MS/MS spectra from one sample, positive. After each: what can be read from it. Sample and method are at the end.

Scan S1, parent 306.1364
# Other peaks (up to 25%)
289.1284; 270.1158 [C13H20NO3S+ (2 H2O lost)]; 260.1311 [C12H22NO3S+ (CH2O2 lost)]; 244.1364; 243.1238; 229.1089; 224.1103 [C12H18NOS+ (CH6O4 lost)]; 216.1050 [C10H18NO2S+ (C3H6O3 lost)]; 202.0970; 198.0940 [C10H16NOS+]; 196.1151 [C11H18NS+]; 182.0996 [C10H16NS+]; 158.0268 [C6H8NO2S+]; 155.0888 [C9H15S+]; 153.0730 [C9H13S+]; 132.0110; 129.0730 [C7H13S+]; 126.0369 [C6H8NS+]; 124.1120; 114.0548; 112.0212; 100.0214 [C4H6NS+]; 87.0263 [C4H7S+]; 73.0109; 69.0700 [C5H9+]; 67.0544; 55.0546; 55.0183 [C3H3O+]
# Main peaks (over 25%)
306.1361 [C13H24NO5S+ precursor]; 288.1257 [C13H22NO4S+ (H2O lost)]; 242.1206 [C12H20NO2S+ (CH2O2 + H2O lost)]; 228.1051 [C11H18NO2S+ (C2H6O3 lost)]; 201.0940 [C10H17O2S+]; 172.0424 [C7H10NO2S+]; 146.0268 [C5H8NO2S+]; 95.0854 [C7H11+]
Best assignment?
Likely formula C13H23NO5S ([M+H]+, ion C13H24NO5S+). RT = 3.1 min

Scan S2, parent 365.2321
# Other peaks (up to 25%)
312.2041; 301.2169 [C20H29O2+ (CH2O2 + H2O lost)]; 299.2015; 293.1882; 289.2169; 283.2063 [C20H27O+ (CH6O4 lost)]; 275.1796 [C21H23+ (H10O5 lost)]; 265.1948 [C20H25+]; 257.1903; 251.1779; 239.1796 [C18H23+]; 237.1647; 229.1232; 183.1171 [C14H15+]; 181.1017; 171.1175 [C13H15+]; 169.1015 [C13H13+]; 161.1331 [C12H17+]; 159.1165 [C12H15+]; 157.1007 [C12H13+]; 147.1173 [C11H15+]; 145.1015 [C11H13+]; 143.0858 [C11H11+]; 141.0700 [C11H9+]; 135.1169 [C10H15+]; 133.1015 [C10H13+]; 131.0859 [C10H11+]; 121.1012 [C9H13+]; 107.0855 [C8H11+]; 95.0857 [C7H11+]; 93.0700 [C7H9+]; 81.0698 [C6H9+]
# Main peaks (over 25%)
365.2312 [C21H33O5+ precursor]; 347.2213 [C21H31O4+ (H2O lost)]; 329.2102 [C21H29O3+ (2 H2O lost)]; 311.1998 [C21H27O2+ (3 H2O lost)]
Annotation?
Level 3: related to the [M+H]+ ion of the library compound, CC(CCC(=O)O)C1CCC2C3C(=O)C(O)C4CC(O)CCC4(C)C3CCC12C, with -C3H6 (-42.0470 Da). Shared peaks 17, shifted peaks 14. That gives C21H32O5 ([M+H]+). The link is tentative. RT = 3.0 min

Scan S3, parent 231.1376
# Other peaks (up to 25%)
203.1426 [C14H19O+ (CO lost)]; 190.1301; 185.1327 [C14H17+ (CH2O2 lost)]; 171.1164 [C13H15+ (C2H4O2 lost)]; 167.9689; 161.1321 [C12H17+ (C3H2O2 lost)]; 143.0852 [C11H11+ (C4H8O2 lost)]; 131.0851 [C10H11+]; 113.9196; 96.1081; 91.0539 [C7H7+]; 84.9599; 72.0808; 70.0655; 57.0006
# Main peaks (over 25%)
231.1378 [C15H19O2+ precursor]; 189.1271 [C13H17O+ (C2H2O lost)]
Which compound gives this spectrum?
Composition C15H19O2+; not identified further. RT = 3.0 min

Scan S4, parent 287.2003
# Other peaks (up to 25%)
269.1891 [C19H25O+ (H2O lost)]; 225.1635 [C17H21+ (C2H6O2 lost)]; 199.1469; 187.1469; 185.1322 [C14H17+]; 171.1172 [C13H15+]; 149.1331 [C11H17+]; 145.1012 [C11H13+]; 133.1010 [C10H13+]; 131.0854 [C10H11+]; 128.1063; 109.1013 [C8H13+]; 107.0855 [C8H11+]; 105.0697 [C8H9+]; 95.0854 [C7H11+]; 93.0700 [C7H9+]; 93.0560; 81.0699 [C6H9+]
# Main peaks (over 25%)
287.2000 [C19H27O2+ precursor]; 227.1790 [C17H23+ (C2H4O2 lost)]
Identity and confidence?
Composition C19H27O2+; not identified further. RT = 2.6 min

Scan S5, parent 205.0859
# Other peaks (up to 25%)
162.1282; 159.0809 [C11H11O+ (CH2O2 lost)]; 113.9639
# Main peaks (over 25%)
205.0856 [C12H13O3+ precursor]; 187.0751 [C12H11O2+ (H2O lost)]; 145.0646 [C10H9O+ (C2H4O2 lost)]
What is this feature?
Composition C12H13O3+; not identified further. RT = 3.3 min

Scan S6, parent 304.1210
# Other peaks (up to 25%)
258.1147 [C12H20NO3S+ (CH2O2 lost)]; 240.1054 [C12H18NO2S+ (CH2O2 + H2O lost)]; 222.0937 [C12H16NOS+ (CH6O4 lost)]; 216.0339; 182.1177 [C10H16NO2+]; 151.0576 [C9H11S+]; 127.0572 [C7H11S+]; 95.0853 [C7H11+]; 90.8793; 55.9169
# Main peaks (over 25%)
304.1199 [C13H22NO5S+ precursor]; 286.1103 [C13H20NO4S+ (H2O lost)]; 226.0893 [C11H16NO2S+ (C2H6O3 lost)]; 199.0779 [C10H15O2S+]; 158.0272 [C6H8NO2S+]; 146.0267 [C5H8NO2S+]; 93.0698 [C7H9+]; 85.0107 [C4H5S+]
What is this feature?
Composition C13H22NO5S+; not identified further. RT = 2.8 min

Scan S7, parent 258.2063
# Other peaks (up to 25%)
241.1993; 223.1882; 222.1850 [C14H24NO+ (2 H2O lost)]; 95.0853 [C7H11+]; 81.0699; 70.0654 [C4H8N+]; 58.0656
# Main peaks (over 25%)
258.2060 [C14H28NO3+ precursor]; 240.1955 [C14H26NO2+ (H2O lost)]
Best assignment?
Likely formula C14H27NO3 ([M+H]+, ion C14H28NO3+). RT = 2.6 min.
Possible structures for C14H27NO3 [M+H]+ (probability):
CC1NC(CCCCCCCC(=O)O)CCC1O (0.21)
not listed (0.79)

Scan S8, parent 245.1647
# Other peaks (up to 25%)
193.8647; 158.1850; 132.0815; 114.0912 [C6H12NO+]; 86.0965 [C5H12N+]; 70.0654 [C4H8N+]
# Main peaks (over 25%)
144.0807 [C10H10N+]
What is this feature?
Likely formula C15H20N2O ([M+H]+, ion C15H21N2O+). RT = 2.9 min

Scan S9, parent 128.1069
# Other peaks (up to 25%)
117.0409; 88.9684; 86.9560; 82.0650 [C5H8N+ (C2H6O lost)]; 71.9292; 69.0701 [C5H9+ (C2H5NO lost)]; 55.9349; 55.0547 [C4H7+ (C3H7NO lost)]
# Main peaks (over 25%)
128.1068 [C7H14NO+ precursor]; 70.0654 [C4H8N+ (C3H6O lost)]
Which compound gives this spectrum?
Composition C7H14NO+; not identified further. RT = 3.1 min

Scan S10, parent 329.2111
# Other peaks (up to 25%)
287.2010 [C19H27O2+ (C2H2O lost)]; 285.1854 [C19H25O2+ (C2H4O lost)]; 283.2023; 269.1900 [C19H25O+ (C2H4O2 lost)]; 251.1793 [C19H23+ (C2H6O3 lost)]; 197.1306; 171.1166 [C13H15+]; 159.1165 [C12H15+]; 157.1013 [C12H13+]; 145.1013 [C11H13+]; 142.0064; 119.8796; 105.0700 [C8H9+]; 95.0858 [C7H11+]; 93.9953
# Main peaks (over 25%)
329.2108 [C21H29O3+ precursor]; 311.2000 [C21H27O2+ (H2O lost)]; 85.0647 [C5H9O+]
What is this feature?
Composition C21H29O3+; not identified further. RT = 2.6 min

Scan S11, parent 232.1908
# Other peaks (up to 25%)
215.1833; 204.1498; 196.1693 [C12H22NO+ (2 H2O lost)]; 195.0728; 166.9151; 130.0862 [C6H12NO2+]; 114.1278 [C7H16N+]; 113.0792; 101.0597 [C5H9O2+]; 100.0755 [C5H10NO+]; 84.0806 [C5H10N+]; 68.9422; 55.0548 [C4H7+]
# Main peaks (over 25%)
232.1905 [C12H26NO3+ precursor]; 214.1801 [C12H24NO2+ (H2O lost)]; 112.0755 [C6H10NO+]
Which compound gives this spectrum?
Likely formula C12H25NO3 ([M+H]+, ion C12H26NO3+). RT = 2.7 min

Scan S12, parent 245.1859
# Other peaks (up to 25%)
209.1292; 94.9297; 70.0654 [C4H8N+]; 63.0662; 55.0549 [C4H7+]
# Main peaks (over 25%)
146.1174 [C7H16NO2+ (C5H9NO lost)]; 144.0809; 86.0965 [C5H12N+]; 72.0809 [C4H10N+]
What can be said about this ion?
Likely formula C12H24N2O3 ([M+H]+, ion C12H25N2O3+). RT = 2.7 min

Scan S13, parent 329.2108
# Other peaks (up to 25%)
283.2014; 265.1942 [C20H25+ (CH2O2 + H2O lost)]; 251.1808; 223.1454; 169.1010 [C13H13+]; 167.0847 [C13H11+]; 157.1013 [C12H13+]; 143.0853 [C11H11+]; 137.9779; 133.1012 [C10H13+]; 107.0858 [C8H11+]; 81.0700 [C6H9+]
# Main peaks (over 25%)
329.2097 [C21H29O3+ precursor]; 311.2005 [C21H27O2+ (H2O lost)]
Best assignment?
Composition C21H29O3+; not identified further. RT = 3.0 min

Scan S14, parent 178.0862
# Other peaks (up to 25%)
178.0862 [C10H12NO2+ precursor]; 163.9151; 137.0598 [C8H9O2+ (C2H3N lost)]; 134.0966; 133.0840; 119.0494 [C8H7O+ (C2H5NO lost)]; 117.8817; 58.0654
# Main peaks (over 25%)
132.0807 [C9H10N+ (CH2O2 lost)]
What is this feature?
Likely formula C10H11NO2 ([M+H]+, ion C10H12NO2+). RT = 2.6 min.
Possible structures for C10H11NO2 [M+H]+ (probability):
1,2,3,4-Tetrahydroisoquinoline-3-carboxylic acid, O=C(O)C1Cc2ccccc2CN1 (0.12)
O=C(O)C1NCCc2ccccc21 (0.03)
not listed (0.85)

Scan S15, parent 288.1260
# Other peaks (up to 25%)
243.1234; 228.1051 [C11H18NO2S+ (C2H4O2 lost)]; 220.9347; 201.0942 [C10H17O2S+ (C3H5NO2 lost)]; 196.1158; 182.1000 [C10H16NS+]; 172.0426 [C7H10NO2S+]; 166.1219; 160.0426; 158.0262; 153.0730 [C9H13S+]; 143.8844; 142.0321; 132.0114; 128.0966; 126.0367; 121.1014; 114.0369 [C5H8NS+]; 97.0106; 96.0444; 95.0853 [C7H11+]; 93.0695; 90.9765; 88.0391; 87.0263 [C4H7S+]; 86.0060 [C3H4NS+]; 81.0700; 74.0060; 73.0109; 67.0543; 56.0498
# Main peaks (over 25%)
288.1258 [C13H22NO4S+ precursor]; 242.1206 [C12H20NO2S+ (CH2O2 lost)]
Annotation?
Composition C13H22NO4S+; not identified further. RT = 3.1 min

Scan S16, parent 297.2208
# Other peaks (up to 25%)
253.1959; 250.9387; 239.1796 [C18H23+ (C3H6O lost)]; 237.1636 [C18H21+ (C3H8O lost)]; 232.9286; 215.1429 [C15H19O+ (C6H10 lost)]; 209.1321 [C16H17+ (C5H12O lost)]; 197.1326 [C15H17+]; 185.1327 [C14H17+]; 183.1174 [C14H15+]; 171.1169 [C13H15+]; 159.1172 [C12H15+]; 157.1015 [C12H13+]; 155.0859 [C12H11+]; 147.1176 [C11H15+]; 145.1012 [C11H13+]; 131.0856 [C10H11+]; 126.8658; 121.1014 [C9H13+]; 95.0852 [C7H11+]; 81.0704 [C6H9+]; 71.0534
# Main peaks (over 25%)
297.2205 [C21H29O+ precursor]; 279.2108 [C21H27+ (H2O lost)]; 223.1488 [C17H19+ (C4H10O lost)]; 85.0648 [C5H9O+]
Identity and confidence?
Composition C21H29O+; not identified further. RT = 3.3 min

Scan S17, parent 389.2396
# Other peaks (up to 25%)
251.2529; 224.0550; 194.2362; 73.9375; 67.0617
# Main peaks (over 25%)
201.1231 [C9H17N2O3+]; 189.1233 [C8H17N2O3+]; 173.1281 [C8H17N2O2+]; 86.0964 [C5H12N+]
Which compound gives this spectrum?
Likely formula C17H32N4O6 ([M+H]+, ion C17H33N4O6+). RT = 2.5 min.
Possible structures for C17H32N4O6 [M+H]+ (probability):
CC(C)CC(NC(=O)C(N)CO)C(=O)NC(CC(C)C)C(=O)NCC(=O)O (in silico) (0.12)
CCC(C)C(NC(=O)C(N)CO)C(=O)NC(CC(C)C)C(=O)NCC(=O)O (in silico) (0.03)
not listed (0.85)

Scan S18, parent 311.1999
# Other peaks (up to 25%)
293.1885; 265.1943 [C20H25+ (CH2O2 lost)]; 252.1878 [C19H24+•]; 251.1780; 239.1783 [C18H23+ (C3H4O2 lost)]; 223.1470 [C17H19+ (C4H8O2 lost)]; 183.1160 [C14H15+]; 159.1161 [C12H15+]; 157.1013 [C12H13+]; 139.0503; 133.1014 [C10H13+]; 129.0697 [C10H9+]; 95.0853 [C7H11+]; 76.0572
# Main peaks (over 25%)
311.1999 [C21H27O2+ precursor]
Best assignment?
Composition C21H27O2+; not identified further. RT = 3.0 min.
Possible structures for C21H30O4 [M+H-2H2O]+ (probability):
CC12CCC=CC1=CCC1C2C(O)CC2(C)C1CCC2(O)C(=O)CO (0.08)
CC1=C(C=CC2=CCCC3(C)C2CCC3(O)C(=O)CO)CC(O)CC1 (0.04)
CC12CCC(O)CC1=CCC1C2CCC2(C)C1CC1OC12C(=O)CO (0.04)
not listed (0.84)

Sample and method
Organism: Rattus
Acquired on: Q Exactive
Preparation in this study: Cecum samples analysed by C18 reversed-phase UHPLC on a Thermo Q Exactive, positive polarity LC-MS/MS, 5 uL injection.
Material: cecum
Method: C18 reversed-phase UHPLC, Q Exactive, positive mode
Study: SEED - Rat Cecum
